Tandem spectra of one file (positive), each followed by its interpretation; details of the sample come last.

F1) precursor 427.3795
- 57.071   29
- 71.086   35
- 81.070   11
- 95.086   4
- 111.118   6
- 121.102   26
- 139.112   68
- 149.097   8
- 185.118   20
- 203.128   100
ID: C26H51O4+; most likely C26H50O4 as [M+H]+. No structure assigned. Class: Fatty Acyls. Observed at 2 s.
Peaks:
203.128 C10H19O4+
185.118 C10H17O3+
149.097 C10H13O+
139.112 C9H15O+
121.102 C9H13+
111.118 C8H15+
81.070 C6H9+
71.086 C5H11+
57.071 C4H9+
Candidates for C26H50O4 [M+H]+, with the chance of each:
bis (2ethylhexyl) sebacate, CCCCC(CC)COC(=O)CCCCCCCCC(=O)OCC(CC)CCCC: 11%
Dioctyl sebacate, CCCCCCCCOC(=O)CCCCCCCCC(=O)OCCCCCCCC: 8%
other: 81%

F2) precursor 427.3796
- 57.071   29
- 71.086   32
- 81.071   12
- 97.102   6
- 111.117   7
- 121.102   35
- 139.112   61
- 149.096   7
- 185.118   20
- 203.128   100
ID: C26H51O4+; most likely C26H50O4 as [M+H]+. No structure assigned. Class: Fatty Acyls. Observed at 42 s.
Peaks:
203.128 C10H19O4+
185.118 C10H17O3+
149.096 C10H13O+
139.112 C9H15O+
121.102 C9H13+
111.117 C8H15+
97.102 C7H13+
81.071 C6H9+
71.086 C5H11+
57.071 C4H9+
Candidates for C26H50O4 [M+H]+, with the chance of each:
bis (2ethylhexyl) sebacate, CCCCC(CC)COC(=O)CCCCCCCCC(=O)OCC(CC)CCCC: 11%
Dioctyl sebacate, CCCCCCCCOC(=O)CCCCCCCCC(=O)OCCCCCCCC: 8%
other: 81%

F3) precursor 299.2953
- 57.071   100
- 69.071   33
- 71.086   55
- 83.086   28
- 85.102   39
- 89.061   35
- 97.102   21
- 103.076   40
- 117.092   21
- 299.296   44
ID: C19H39O2+; most likely C19H38O2 as [M+H]+. No structure assigned. Observed at 44 s.
Peaks:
299.296 C19H39O2+ precursor
117.092 C6H13O2+
103.076 C5H11O2+
97.102 C7H13+
85.102 C6H13+
83.086 C6H11+
71.086 C5H11+
69.071 C5H9+
57.071 C4H9+

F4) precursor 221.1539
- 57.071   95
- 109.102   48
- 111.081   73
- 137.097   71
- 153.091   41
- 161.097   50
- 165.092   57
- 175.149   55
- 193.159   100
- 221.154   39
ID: Composition C14H21O2+; not identified further. Observed at 78 s.
Peaks:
221.154 C14H21O2+ precursor
193.159 C13H21O+
175.149 C13H19+
165.092 C10H13O2+
161.097 C11H13O+
153.091 C9H13O2+
137.097 C9H13O+
111.081 C7H11O+
109.102 C8H13+
57.071 C4H9+

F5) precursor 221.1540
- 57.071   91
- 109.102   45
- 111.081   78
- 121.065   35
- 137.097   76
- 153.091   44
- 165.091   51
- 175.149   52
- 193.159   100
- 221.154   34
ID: Composition C14H21O2+; not identified further. Observed at 158 s.
Peaks:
221.154 C14H21O2+ precursor
193.159 C13H21O+
175.149 C13H19+
165.091 C10H13O2+
153.091 C9H13O2+
137.097 C9H13O+
121.065 C8H9O+
111.081 C7H11O+
109.102 C8H13+
57.071 C4H9+

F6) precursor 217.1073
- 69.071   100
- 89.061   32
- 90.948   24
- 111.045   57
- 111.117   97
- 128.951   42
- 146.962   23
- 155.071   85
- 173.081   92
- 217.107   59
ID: C10H17O5+; most likely C10H16O5 as [M+H]+. No structure assigned. Observed at 169 s.
Peaks:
217.107 C10H17O5+ precursor
173.081 C8H13O4+
155.071 C8H11O3+
111.117 C8H15+
111.045 C6H7O2+
89.061 C4H9O2+
69.071 C5H9+
Candidates, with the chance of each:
Lactone G (AA-DEG), O=C1CCCCC(=O)OCCOCCO1 as [M+H]+: 30%
bis(2-hydroxyethyl) hexanedioate, O=C(CCCCC(=O)OCCO)OCCO as [M+H-H2O]+: 10%
6-[2-(2-hydroxyethoxy)ethoxy]-6-oxohexanoic acid, O=C(O)CCCCC(=O)OCCOCCO as [M+H-H2O]+: 3%
other: 57%

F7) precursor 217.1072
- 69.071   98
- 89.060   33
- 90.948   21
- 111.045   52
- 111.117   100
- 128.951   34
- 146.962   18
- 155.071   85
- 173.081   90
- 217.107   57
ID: C10H17O5+; most likely C10H16O5 as [M+H]+. No structure assigned. Observed at 204 s.
Peaks:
217.107 C10H17O5+ precursor
173.081 C8H13O4+
155.071 C8H11O3+
111.117 C8H15+
111.045 C6H7O2+
89.060 C4H9O2+
69.071 C5H9+
Candidates, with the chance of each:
Lactone G (AA-DEG), O=C1CCCCC(=O)OCCOCCO1 as [M+H]+: 30%
bis(2-hydroxyethyl) hexanedioate, O=C(CCCCC(=O)OCCO)OCCO as [M+H-H2O]+: 10%
6-[2-(2-hydroxyethoxy)ethoxy]-6-oxohexanoic acid, O=C(O)CCCCC(=O)OCCOCCO as [M+H-H2O]+: 3%
other: 57%

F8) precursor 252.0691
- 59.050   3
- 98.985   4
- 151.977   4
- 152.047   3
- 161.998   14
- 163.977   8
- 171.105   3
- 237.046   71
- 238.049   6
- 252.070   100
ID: C12H14NO3S+; most likely C12H13NO3S as [M+H]+. No structure assigned. Class: Naphthalenes. Observed at 275 s.
Peaks:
252.070 C12H14NO3S+ precursor
237.046 C11H11NO3S+•
Candidates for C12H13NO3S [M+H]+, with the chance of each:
Dansyl acid, CN(C)c1cccc2c(S(=O)(=O)O)cccc12: 50%
5-(dimethylamino)-2-naphthalenesulfonic acid, CN(C)c1cccc2cc(S(=O)(=O)O)ccc12: 4%
other: 46%

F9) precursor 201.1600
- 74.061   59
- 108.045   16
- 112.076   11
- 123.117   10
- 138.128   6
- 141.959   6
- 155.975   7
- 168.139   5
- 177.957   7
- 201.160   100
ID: Composition C10H21N2O2+; not identified further. Observed at 355 s.
Peaks:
201.160 C10H21N2O2+ precursor
138.128 C9H16N+
123.117 C9H15+
112.076 C6H10NO+
108.045 C6H6NO+
74.061 C3H8NO+
Candidates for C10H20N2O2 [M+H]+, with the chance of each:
N-(1-hydroxy-2,2,6,6-tetramethylpiperidin-4-yl)formamide, CC1(C)CC(NC=O)CC(C)(C)N1O: 20%
other: 80%

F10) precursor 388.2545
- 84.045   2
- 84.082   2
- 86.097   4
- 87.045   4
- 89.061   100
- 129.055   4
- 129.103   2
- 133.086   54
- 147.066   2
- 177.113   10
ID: [M+NH4]+ of C16H34O9: Octaethylene glycol, OCCOCCOCCOCCOCCOCCOCCOCCO. Class: Organooxygen compounds. Observed at 382 s.
Peaks:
177.113 C8H17O4+
133.086 C6H13O3+
89.061 C4H9O2+
Candidates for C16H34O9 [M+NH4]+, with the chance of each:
Octaethylene glycol, OCCOCCOCCOCCOCCOCCOCCOCCO: 90%
other: 10%

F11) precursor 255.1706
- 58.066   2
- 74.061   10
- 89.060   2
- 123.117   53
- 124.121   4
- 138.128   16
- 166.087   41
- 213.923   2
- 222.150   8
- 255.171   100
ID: C13H23N2O3+; most likely C13H22N2O3 as [M+H]+. No structure assigned. Class: Piperidines. Observed at 397 s.
Peaks:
255.171 C13H23N2O3+ precursor
166.087 C9H12NO2+
138.128 C9H16N+
123.117 C9H15+
74.061 C3H8NO+
Candidates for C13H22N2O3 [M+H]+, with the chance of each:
CC1(C)CC(N2C(=O)CCC2=O)CC(C)(C)N1O: 50%
CC1(C)CC(NC(=O)C=CC=O)CC(C)(C)N1O: 4%
other: 46%

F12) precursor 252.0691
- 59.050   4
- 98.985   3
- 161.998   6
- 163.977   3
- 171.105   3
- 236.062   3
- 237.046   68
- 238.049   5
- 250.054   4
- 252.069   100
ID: C12H14NO3S+; most likely C12H13NO3S as [M+H]+. No structure assigned. Class: Naphthalenes. Observed at 415 s.
Peaks:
252.069 C12H14NO3S+ precursor
237.046 C11H11NO3S+•
59.050 C3H7O+
Candidates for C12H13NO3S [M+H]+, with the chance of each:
Dansyl acid, CN(C)c1cccc2c(S(=O)(=O)O)cccc12: 32%
5-(dimethylamino)-2-naphthalenesulfonic acid, CN(C)c1cccc2cc(S(=O)(=O)O)ccc12: 3%
other: 65%

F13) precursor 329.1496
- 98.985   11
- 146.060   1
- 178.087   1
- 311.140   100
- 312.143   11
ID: Best ion formula, uncertain: C18H21N2O4+. Observed at 441 s.
Peaks:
311.140 C18H19N2O3+

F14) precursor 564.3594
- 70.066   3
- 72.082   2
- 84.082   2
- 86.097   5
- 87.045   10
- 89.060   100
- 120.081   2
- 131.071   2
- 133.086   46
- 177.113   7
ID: Composition C24H54NO13+; not identified further. Observed at 453 s.
Peaks:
177.113 C8H17O4+
133.086 C6H13O3+
89.060 C4H9O2+
87.045 C4H7O2+

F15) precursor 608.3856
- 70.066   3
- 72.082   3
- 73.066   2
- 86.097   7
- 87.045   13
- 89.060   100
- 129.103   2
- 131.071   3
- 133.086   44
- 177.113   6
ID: Composition C26H58NO14+; not identified further. Class: Organooxygen compounds. Observed at 459 s.
Peaks:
177.113 C8H17O4+
133.086 C6H13O3+
89.060 C4H9O2+
87.045 C4H7O2+

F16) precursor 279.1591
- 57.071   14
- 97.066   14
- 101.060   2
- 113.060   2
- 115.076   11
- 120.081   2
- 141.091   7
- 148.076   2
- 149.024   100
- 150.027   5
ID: C16H23O4+; most likely C16H22O4 as [M+H]+. No structure assigned. Observed at 466 s.
Peaks:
149.024 C8H5O3+
141.091 C8H13O2+
115.076 C6H11O2+
97.066 C6H9O+
57.071 C4H9+
Candidates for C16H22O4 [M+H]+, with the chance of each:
Dibutyl phthalate, CCCCOC(=O)c1ccccc1C(=O)OCCCC: 30%
Diisobutyl phthalate, CC(C)COC(=O)c1ccccc1C(=O)OCC(C)C: 9%
other: 61%

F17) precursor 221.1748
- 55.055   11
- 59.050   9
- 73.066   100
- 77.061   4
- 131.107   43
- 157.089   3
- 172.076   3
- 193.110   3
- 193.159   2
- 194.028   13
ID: C11H25O4+; most likely C11H24O4 as [M+H]+. No structure assigned. Class: Organooxygen compounds. Observed at 479 s.
Peaks:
131.107 C7H15O2+
77.061 C3H9O2+
73.066 C4H9O+
59.050 C3H7O+
55.055 C4H7+
Candidates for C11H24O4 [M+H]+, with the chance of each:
CCOC(C)OCC(C)OC(C)OCC: 11%
OCCCCOCCCCOCCCO (in silico): 5%
other: 84%

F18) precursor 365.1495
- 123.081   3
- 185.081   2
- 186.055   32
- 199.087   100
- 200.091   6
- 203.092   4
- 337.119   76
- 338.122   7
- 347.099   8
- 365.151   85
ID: C21H21N2O4+; most likely C21H20N2O4 as [M+H]+. No structure assigned. Class: Benzene and substituted derivatives. Observed at 489 s.
Peaks:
365.151 C21H21N2O4+ precursor
337.119 C19H17N2O4+
199.087 C12H11N2O+
186.055 C11H8NO2+

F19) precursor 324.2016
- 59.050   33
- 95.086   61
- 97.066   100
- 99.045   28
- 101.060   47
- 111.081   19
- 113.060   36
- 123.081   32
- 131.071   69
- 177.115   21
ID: Composition C14H30NO7+; not identified further. Observed at 520 s.
Peaks:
177.115 C11H15NO+•
131.071 C6H11O3+
123.081 C8H11O+
113.060 C6H9O2+
111.081 C7H11O+
101.060 C5H9O2+
99.045 C5H7O2+
97.066 C6H9O+
95.086 C7H11+
59.050 C3H7O+

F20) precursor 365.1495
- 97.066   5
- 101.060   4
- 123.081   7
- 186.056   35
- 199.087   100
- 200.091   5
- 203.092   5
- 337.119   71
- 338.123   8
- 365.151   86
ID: C21H21N2O4+; most likely C21H20N2O4 as [M+H]+. No structure assigned. Observed at 529 s.
Peaks:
365.151 C21H21N2O4+ precursor
337.119 C19H17N2O4+
199.087 C12H11N2O+
186.056 C11H8NO2+
123.081 C8H11O+
101.060 C5H9O2+
97.066 C6H9O+

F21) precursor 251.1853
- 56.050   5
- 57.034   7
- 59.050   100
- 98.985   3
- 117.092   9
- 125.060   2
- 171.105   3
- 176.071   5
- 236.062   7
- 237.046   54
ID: C12H27O5+; most likely C12H26O5 as [M+H]+. No structure assigned. Class: Organooxygen compounds. Observed at 531 s.
Peaks:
117.092 C6H13O2+
59.050 C3H7O+
57.034 C3H5O+
Candidates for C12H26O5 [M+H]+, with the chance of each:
Tetrapropylene glycol, CC(O)COC(C)COC(C)COC(C)CO: 48%
CC(O)COC(C)COCC(C)OCC(C)O: 4%
other: 48%

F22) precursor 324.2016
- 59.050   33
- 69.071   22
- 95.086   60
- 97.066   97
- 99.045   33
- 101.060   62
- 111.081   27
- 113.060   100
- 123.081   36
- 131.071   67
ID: C14H30NO7+; most likely C14H26O7 as [M+NH4]+. No structure assigned. Observed at 556 s.
Peaks:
131.071 C6H11O3+
123.081 C8H11O+
113.060 C6H9O2+
111.081 C7H11O+
101.060 C5H9O2+
99.045 C5H7O2+
97.066 C6H9O+
95.086 C7H11+
69.071 C5H9+
59.050 C3H7O+

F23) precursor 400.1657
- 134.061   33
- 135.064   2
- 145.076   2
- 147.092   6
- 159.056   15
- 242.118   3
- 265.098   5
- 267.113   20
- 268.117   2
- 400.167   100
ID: C24H22N3O3+; most likely C24H21N3O3 as [M+H]+. No structure assigned. Observed at 595 s.
Peaks:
400.167 C24H22N3O3+ precursor
267.113 C16H15N2O2+
265.098 C16H13N2O2+
159.056 C9H7N2O+
147.092 C9H11N2+
145.076 C9H9N2+
134.061 C8H8NO+

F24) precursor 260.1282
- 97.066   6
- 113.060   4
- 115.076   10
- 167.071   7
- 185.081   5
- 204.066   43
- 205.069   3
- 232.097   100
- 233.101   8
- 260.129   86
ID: C15H18NO3+; most likely C15H17NO3 as [M+H]+. No structure assigned. Class: Quinolines and derivatives. Observed at 602 s.
Peaks:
260.129 C15H18NO3+ precursor
232.097 C13H14NO3+
204.066 C11H10NO3+
167.071 C9H11O3+
115.076 C6H11O2+
113.060 C6H9O2+
97.066 C6H9O+

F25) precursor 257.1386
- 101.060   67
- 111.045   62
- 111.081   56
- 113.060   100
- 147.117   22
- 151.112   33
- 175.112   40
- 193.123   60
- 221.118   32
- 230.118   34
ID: C13H21O5+; most likely C13H20O5 as [M+H]+. No structure assigned. Observed at 628 s.
Peaks:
221.118 C13H17O3+
193.123 C12H17O2+
175.112 C12H15O+
151.112 C10H15O+
147.117 C11H15+
113.060 C6H9O2+
111.081 C7H11O+
111.045 C6H7O2+
101.060 C5H9O2+
Candidates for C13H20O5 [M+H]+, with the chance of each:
CC1CC(C)(C2OC(=O)C(C)C(O)C2C)OC1=O: 10%
other: 90%

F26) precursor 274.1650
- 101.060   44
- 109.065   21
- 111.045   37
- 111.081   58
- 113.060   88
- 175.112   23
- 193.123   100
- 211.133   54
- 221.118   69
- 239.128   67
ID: Composition C13H24NO5+; not identified further. Observed at 628 s.
Peaks:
239.128 C13H19O4+
221.118 C13H17O3+
211.133 C12H19O3+
193.123 C12H17O2+
175.112 C12H15O+
113.060 C6H9O2+
111.081 C7H11O+
111.045 C6H7O2+
109.065 C7H9O+
101.060 C5H9O2+

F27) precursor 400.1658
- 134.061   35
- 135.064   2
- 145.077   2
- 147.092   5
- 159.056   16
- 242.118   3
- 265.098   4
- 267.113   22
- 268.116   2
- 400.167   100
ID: C24H22N3O3+; most likely C24H21N3O3 as [M+H]+. No structure assigned. Observed at 629 s.
Peaks:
400.167 C24H22N3O3+ precursor
267.113 C16H15N2O2+
242.118 C15H16NO2+
159.056 C9H7N2O+
147.092 C9H11N2+
145.077 C9H9N2+
134.061 C8H8NO+

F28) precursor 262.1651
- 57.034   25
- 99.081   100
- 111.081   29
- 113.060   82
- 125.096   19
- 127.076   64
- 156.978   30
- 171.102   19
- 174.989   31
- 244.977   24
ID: C12H24NO5+; most likely C12H20O5 as [M+NH4]+. No structure assigned. Observed at 633 s.
Peaks:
171.102 C9H15O3+
127.076 C7H11O2+
125.096 C8H13O+
113.060 C6H9O2+
111.081 C7H11O+
99.081 C6H11O+
57.034 C3H5O+

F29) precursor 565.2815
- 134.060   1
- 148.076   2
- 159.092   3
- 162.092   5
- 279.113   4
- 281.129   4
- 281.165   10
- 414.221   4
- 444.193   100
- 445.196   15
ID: C34H37N4O4+; most likely C34H36N4O4 as [M+H]+. No structure assigned. Observed at 663 s.
Peaks:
444.193 C26H26N3O4+
162.092 C10H12NO+

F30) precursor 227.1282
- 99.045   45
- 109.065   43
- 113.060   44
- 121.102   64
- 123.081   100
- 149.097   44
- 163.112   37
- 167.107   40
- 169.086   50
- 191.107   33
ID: Composition C12H19O4+; not identified further. Observed at 673 s.
Peaks:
191.107 C12H15O2+
169.086 C9H13O3+
167.107 C10H15O2+
163.112 C11H15O+
149.097 C10H13O+
123.081 C8H11O+
121.102 C9H13+
113.060 C6H9O2+
109.065 C7H9O+
99.045 C5H7O2+

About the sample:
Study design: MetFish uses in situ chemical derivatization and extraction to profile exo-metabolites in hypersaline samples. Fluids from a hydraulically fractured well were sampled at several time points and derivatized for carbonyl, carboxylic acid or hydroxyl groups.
Method: hydroxyl derivatization
Run type: blank
Project: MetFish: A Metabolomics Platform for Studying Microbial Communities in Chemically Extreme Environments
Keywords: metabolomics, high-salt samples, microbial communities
